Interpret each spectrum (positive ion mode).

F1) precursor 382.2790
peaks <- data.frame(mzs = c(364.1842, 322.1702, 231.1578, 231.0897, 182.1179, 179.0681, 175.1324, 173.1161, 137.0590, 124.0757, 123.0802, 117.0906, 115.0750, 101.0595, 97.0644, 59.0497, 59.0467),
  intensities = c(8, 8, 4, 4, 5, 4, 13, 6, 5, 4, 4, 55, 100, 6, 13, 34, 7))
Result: Likely formula C18H36O7 ([M+NH4]+, ion C18H40NO7+). Class: Organooxygen compounds. Retention 5.9 min.
Annotated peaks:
59.0497 C3H7O+
97.0644 C6H9O+
101.0595 C5H9O2+
115.0750 C6H11O2+
117.0906 C6H13O2+
123.0802 C8H11O+
137.0590 C8H9O2+
173.1161 C9H17O3+
175.1324 C9H19O3+
Chance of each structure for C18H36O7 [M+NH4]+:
CC(O)COC(C)COC(C)COC(C)COC(C)COCC1CO1 (in silico) (7%)
CC(O)COC(C)COCC(C)OCC(C)OCC1COC(C)(C)O1 (4%)
CC(=O)COCC(C)OCC(C)OCC(C)OCC(C)OCC(C)O (in silico) (3%)
other (86%)

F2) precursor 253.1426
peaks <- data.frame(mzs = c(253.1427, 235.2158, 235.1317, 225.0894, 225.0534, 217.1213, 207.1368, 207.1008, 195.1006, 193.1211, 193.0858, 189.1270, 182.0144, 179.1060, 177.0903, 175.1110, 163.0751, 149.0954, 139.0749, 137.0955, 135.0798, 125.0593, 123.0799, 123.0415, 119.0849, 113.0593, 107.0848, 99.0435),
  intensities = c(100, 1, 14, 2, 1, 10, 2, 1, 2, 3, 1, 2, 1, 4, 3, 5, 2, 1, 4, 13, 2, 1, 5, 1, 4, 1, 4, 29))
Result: Composition C14H21O4+; not identified further. Retention 5.5 min.
Annotated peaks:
99.0435 C5H7O2+
107.0848 C8H11+
119.0849 C9H11+
123.0799 C8H11O+
135.0798 C9H11O+
137.0955 C9H13O+
139.0749 C8H11O2+
163.0751 C10H11O2+ (C4H10O2 lost)
175.1110 C12H15O+ (C2H6O3 lost)
177.0903 C11H13O2+ (C3H8O2 lost)
179.1060 C11H15O2+ (C3H6O2 lost)
189.1270 C13H17O+ (CH2O2 + H2O lost)
193.0858 C11H13O3+ (C3H8O lost)
193.1211 C12H17O2+ (C2H4O2 lost)
195.1006 C11H15O3+ (C3H6O lost)
207.1368 C13H19O2+ (CH2O2 lost)
217.1213 C14H17O2+ (2 H2O lost)
235.1317 C14H19O3+ (H2O lost)
253.1427 precursor

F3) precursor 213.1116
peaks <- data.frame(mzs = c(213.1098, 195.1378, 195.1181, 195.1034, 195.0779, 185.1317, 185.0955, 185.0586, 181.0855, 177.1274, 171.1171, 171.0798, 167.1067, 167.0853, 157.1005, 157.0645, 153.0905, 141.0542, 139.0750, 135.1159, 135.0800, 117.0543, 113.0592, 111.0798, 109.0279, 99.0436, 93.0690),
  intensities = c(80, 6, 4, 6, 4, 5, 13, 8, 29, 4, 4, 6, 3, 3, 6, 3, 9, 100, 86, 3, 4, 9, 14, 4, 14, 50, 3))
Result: Composition C11H17O4+; not identified further. Retention 5.5 min.
Annotated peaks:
99.0436 C5H7O2+
109.0279 C6H5O2+
111.0798 C7H11O+
113.0592 C6H9O2+
117.0543 C5H9O3+ (C6H8O lost)
135.0800 C9H11O+ (C2H6O3 lost)
139.0750 C8H11O2+ (C3H6O2 lost)
141.0542 C7H9O3+ (C4H8O lost)
153.0905 C9H13O2+ (C2H4O2 lost)
181.0855 C10H13O3+ (CH4O lost)
213.1098 precursor

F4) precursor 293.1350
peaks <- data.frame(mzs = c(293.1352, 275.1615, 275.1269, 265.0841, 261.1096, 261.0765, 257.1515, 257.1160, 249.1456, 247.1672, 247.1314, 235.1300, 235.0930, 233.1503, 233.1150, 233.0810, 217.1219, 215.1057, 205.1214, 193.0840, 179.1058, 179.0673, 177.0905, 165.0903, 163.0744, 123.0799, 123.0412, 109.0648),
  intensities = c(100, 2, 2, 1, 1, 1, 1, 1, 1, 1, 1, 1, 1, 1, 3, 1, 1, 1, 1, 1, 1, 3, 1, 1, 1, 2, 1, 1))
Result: Composition C14H22NaO5+; not identified further. Another ion of the same compound would help confirm this. Retention 5.5 min.
Annotated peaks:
109.0648 C7H9O+
123.0412 C5H8NaO2+
123.0799 C8H11O+
163.0744 C10H11O2+
165.0903 C10H13O2+
177.0905 C11H13O2+
179.0673 C8H12NaO3+
179.1058 C11H15O2+
205.1214 C13H17O2+ (CH5NaO3 lost)
215.1057 C14H15O2+ (H7NaO3 lost)
217.1219 C14H17O2+ (H5NaO3 lost)
235.0930 C11H16NaO4+ (C3H6O lost)
235.1300 C12H20NaO3+ (C2H2O2 lost)
249.1456 C13H22NaO3+ (CO2 lost)
293.1352 precursor

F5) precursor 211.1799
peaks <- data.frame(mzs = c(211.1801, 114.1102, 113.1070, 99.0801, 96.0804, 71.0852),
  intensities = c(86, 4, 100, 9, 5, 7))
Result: Composition C12H23N2O+; not identified further. Retention 6.0 min.
Annotated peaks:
71.0852 C5H11+
96.0804 C6H10N+
99.0801 C6H11O+
113.1070 C6H13N2+ (C6H10O lost)
211.1801 precursor

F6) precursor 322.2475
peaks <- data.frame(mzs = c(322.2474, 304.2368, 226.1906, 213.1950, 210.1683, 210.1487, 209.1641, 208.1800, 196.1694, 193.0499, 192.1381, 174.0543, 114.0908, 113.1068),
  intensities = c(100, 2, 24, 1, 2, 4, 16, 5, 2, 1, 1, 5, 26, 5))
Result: Composition C18H32N3O2+; not identified further. Retention 5.7 min.
Annotated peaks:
113.1068 C6H13N2+
114.0908 C6H12NO+
174.0543 C10H8NO2+
192.1381 C12H18NO+
196.1694 C12H22NO+
208.1800 C12H22N3+
209.1641 C12H21N2O+
210.1487 C12H20NO2+
213.1950 C12H25N2O+
226.1906 C12H24N3O+ (C6H8O lost)
304.2368 C18H30N3O+ (H2O lost)
322.2474 precursor

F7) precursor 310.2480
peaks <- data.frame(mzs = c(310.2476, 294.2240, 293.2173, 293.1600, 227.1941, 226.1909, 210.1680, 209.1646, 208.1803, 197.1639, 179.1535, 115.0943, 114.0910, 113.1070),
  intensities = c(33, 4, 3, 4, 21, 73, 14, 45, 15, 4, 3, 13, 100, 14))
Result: Likely formula C17H31N3O2 ([M+H]+, ion C17H32N3O2+). Retention 5.4 min.
Annotated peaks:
113.1070 C6H13N2+
114.0910 C6H12NO+
208.1803 C12H22N3+
209.1646 C12H21N2O+
226.1909 C12H24N3O+ (C5H8O lost)
310.2476 precursor

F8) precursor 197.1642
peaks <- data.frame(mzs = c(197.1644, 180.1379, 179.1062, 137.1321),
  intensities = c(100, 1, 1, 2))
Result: Composition C11H21N2O+; not identified further. Retention 6.0 min.
Annotated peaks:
137.1321 C10H17+ (CH4N2O lost)
180.1379 C11H18NO+ (NH3 lost)
197.1644 precursor

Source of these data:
Source given for the study: environmental samples
Acquired on: LTQ Orbitrap Elite
Material: sea spray aerosol on filter
Project: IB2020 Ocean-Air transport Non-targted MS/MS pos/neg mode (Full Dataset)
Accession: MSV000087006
